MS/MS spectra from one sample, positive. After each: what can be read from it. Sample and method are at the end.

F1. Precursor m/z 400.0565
70.058:10 70.068:10 72.080:10[C4H10N+] 96.048:10 97.026:38[C3H4F3+] 98.026:10 102.054:29[C4H8NO2+] 103.055:10 136.064:38 137.054:29 188.048:10 193.054:10 200.044:29 221.076:10 233.086:10 242.063:19 250.080:38 250.094:29 251.097:100[C13H13F2N2O+ (loss of C3FNO3S)] 266.082:19[C13H13FNO4+ (loss of C3F2N2S)] 299.108:19 302.095:29[C15H13FN3O3+ (loss of CF2OS)]
-> Precursor ion composition C16H13F3N3O4S+; no structure assigned. tR 483 s.

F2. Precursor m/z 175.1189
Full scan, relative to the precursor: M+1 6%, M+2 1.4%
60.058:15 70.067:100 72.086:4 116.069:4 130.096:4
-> C6H14N4O2, seen as [M+H]+. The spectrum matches Arginine, C(CCC(N)C(=O)O)NC(=N)N (MSI level 2). (Organic acids and derivatives / Carboxylic acids and derivatives). tR 485 s.

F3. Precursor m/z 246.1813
58.064:35[C3H8N+ (loss of C8H16N2O3)] 59.072:6 60.083:7 82.064:6[C5H8N+ (loss of C6H16N2O3)] 84.082:11[C5H10N+ (loss of C6H14N2O3)] 85.051:4 100.076:100[C5H10NO+ (loss of C6H14N2O2)] 117.101:73[C5H13N2O+ (loss of C6H11NO2)] 118.087:8[C5H12NO2+ (loss of C6H12N2O)] 128.071:4[C6H10NO2+ (loss of C5H14N2O)] 169.098:4[C8H13N2O2+ (loss of C3H11NO)] 170.082:3
-> Composition C11H24N3O3+; not identified further. Likely class: Carboxylic acids and derivatives. (p = 1.00). tR 485 s.
Ranked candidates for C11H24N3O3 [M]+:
- C[N+](C)(C)CC(=O)NCCCCC(N)C(=O)O, p=22%
- C[N+](C)(C)CC(=O)NC(CCCCN)C(=O)O (in silico), p=12%
- other, p=66%

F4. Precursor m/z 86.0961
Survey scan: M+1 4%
41.024:14 41.038:14[C3H5+ (loss of C2H7N)] 42.034:28[C2H4N+ (loss of C3H8)] 43.038:14 56.049:100[C3H6N+ (loss of C2H6)] 56.057:42 70.067:14 71.066:14
-> Composition C5H12N+; not identified further. May be an in-source fragment. (p = 0.98). tR 491 s.

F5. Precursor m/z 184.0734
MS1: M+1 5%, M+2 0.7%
45.033:12[C2H5O+ (loss of C3H10NO3P)] 56.049:3 60.080:11[C3H10N+ (loss of C2H5O4P)] 71.073:28 80.973:4[H2O3P+ (loss of C5H13NO)] 86.096:100[C5H12N+ (loss of H3PO4)] 98.984:61[H4O4P+ (loss of C5H11N)] 104.106:5[C5H14NO+ (loss of HPO3)] 124.999:98[C2H6O4P+ (loss of C3H9N)]
-> Composition C5H15NO4P+; not identified further. (p = 1.00). tR 491 s.

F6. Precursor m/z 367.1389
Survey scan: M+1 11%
86.096:4[C5H12N+] 104.107:16[C5H14NO+] 184.073:100[C5H15NO4P+ (loss of C5H14NO4P)]
-> Composition C10H29N2O8P2+; not identified further. This ion alone may not settle the call. (p = 0.98). tR 492 s.

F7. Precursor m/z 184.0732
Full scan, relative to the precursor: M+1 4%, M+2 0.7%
45.033:14[C2H5O+ (loss of C3H10NO3P)] 60.080:11[C3H10N+ (loss of C2H5O4P)] 71.073:30 80.972:4 86.095:85[C5H12N+ (loss of H3PO4)] 98.983:58[H4O4P+ (loss of C5H11N)] 104.107:5[C5H14NO+ (loss of HPO3)] 124.999:100[C2H6O4P+ (loss of C3H9N)]
-> Composition C5H15NO4P+; not identified further. (p = 1.00). tR 493 s.

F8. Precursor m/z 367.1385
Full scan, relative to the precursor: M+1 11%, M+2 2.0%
86.095:4 104.106:16[C5H14NO+] 184.073:100[C5H15NO4P+ (loss of C5H14NO4P)]
-> Composition C10H29N2O8P2+; not identified further. This ion alone may not settle the call. (p = 0.98). tR 493 s.

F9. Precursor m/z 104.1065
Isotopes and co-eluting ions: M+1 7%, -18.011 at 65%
43.018:5[C2H3O+ (loss of C3H11N)] 44.049:45[C2H6N+ (loss of C3H8O)] 45.034:41[C2H5O+ (loss of C3H9N)] 45.056:30 58.066:65[C3H8N+ dimethyliminium] 59.073:9 60.081:100[C3H10N+ protonated trimethylamine] 104.104:12
-> Choline, C5H14NO, [M]+, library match (level 2). SMILES C[N+](C)(C)CCO. Compound class: Organic nitrogen compounds > Organonitrogen compounds. May be an in-source fragment of F6. tR 496 s.

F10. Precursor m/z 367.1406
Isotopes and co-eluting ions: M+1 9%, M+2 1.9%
86.096:4[C5H12N+] 104.107:16[C5H14NO+] 184.076:100
-> Composition C10H29N2O8P2+; not identified further. This ion alone may not settle the call. (p = 0.92). tR 498 s.

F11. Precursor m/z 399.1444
56.049:6[C3H6N+] 61.009:5 74.059:9[C3H8NO+] 97.028:43[C5H5O2+] 102.055:35[C4H8NO2+] 136.061:84 145.030:7 163.046:4 250.091:100 298.098:11[C11H16N5O3S+ (loss of C4H7NO2)]
-> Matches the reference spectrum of S-adenosyl-L-methionine. Formula C15H22N6O5S, ion [M+H]+, structure C[S+](CCC(N)C(=O)[O-])CC1OC(n2cnc3c(N)ncnc32)C(O)C1O. Class: Nucleosides, nucleotides, and analogues > 5-deoxyribonucleosides. tR 508 s.

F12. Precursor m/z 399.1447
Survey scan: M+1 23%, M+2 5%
56.051:5[C3H6N+] 97.027:46 102.057:32 136.061:75 145.030:5 163.042:4[C6H11O3S+] 250.093:100[C10H12N5O3+ from *CC1OC(n2cnc3c(N)ncnc32)C(O)C1O] 298.100:9
-> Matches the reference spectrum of S-adenosyl-L-methionine. Formula C15H22N6O5S, ion [M+H]+, structure n1cnc2c(ncn2C2OC(C[S+](C)CCC(N)C(=O)[O-])C(O)C2O)c1N. Class: Nucleosides, nucleotides, and analogues > 5-deoxyribonucleosides. tR 511 s.

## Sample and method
Organism or sample type: Homo sapiens
Instrument: ABI Sciex 6600 TripleTOF
Study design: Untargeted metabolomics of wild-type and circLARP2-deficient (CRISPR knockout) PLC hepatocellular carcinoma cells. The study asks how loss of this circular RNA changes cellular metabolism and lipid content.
Genotype: circLARP2 knockout
Strain: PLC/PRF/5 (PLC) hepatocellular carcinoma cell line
Material: Cultured cells
Sample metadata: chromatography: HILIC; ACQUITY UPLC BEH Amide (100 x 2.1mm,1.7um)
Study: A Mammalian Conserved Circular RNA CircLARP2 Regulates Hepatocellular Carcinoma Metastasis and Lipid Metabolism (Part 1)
